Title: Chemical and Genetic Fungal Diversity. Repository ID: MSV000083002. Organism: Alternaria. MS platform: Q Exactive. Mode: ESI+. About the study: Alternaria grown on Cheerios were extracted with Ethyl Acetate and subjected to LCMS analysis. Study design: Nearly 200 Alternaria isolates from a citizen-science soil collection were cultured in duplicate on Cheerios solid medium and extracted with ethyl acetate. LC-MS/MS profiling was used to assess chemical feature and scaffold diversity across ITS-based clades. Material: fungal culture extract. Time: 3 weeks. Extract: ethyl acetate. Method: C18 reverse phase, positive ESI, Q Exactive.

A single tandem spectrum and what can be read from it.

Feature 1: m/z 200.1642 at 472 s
strong (>30%): 67.0543 [C5H7+ (C6H15NO2 lost)] 81.0698 [C6H9+ (C5H13NO2 lost)] 85.0647 [C5H9O+ (C6H13NO lost)] 95.0854 [C7H11+ (C4H11NO2 lost)] 147.1166 [C11H15+ (2 H2O + NH3 lost)] 154.0942 165.1272 [C11H17O+ (H2O + NH3 lost)] 182.0895
medium (5-30%): 69.0699 [C5H9+ (C6H13NO2 lost)] 71.0491 [C4H7O+ (C7H15NO lost)] 97.0646 [C6H9O+ (C5H13NO lost)] 105.0698 [C8H9+ (C3H13NO2 lost)] 107.0854 [C8H11+ (C3H11NO2 lost)] 115.0389 119.0854 [C9H11+ (C2H11NO2 lost)] 121.1010 123.1166 [C9H15+ (C2H7NO2 lost)] 125.0232 126.0265 126.0629 137.1323 [C10H17+ (CH5NO2 lost)] 140.0421 140.0785 142.0498 143.0533 153.0909 181.1049 183.1377 [C11H19O2+ (NH3 lost)]
Best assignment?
Composition C11H22NO2+; not identified further. Estimated probability 0.99.
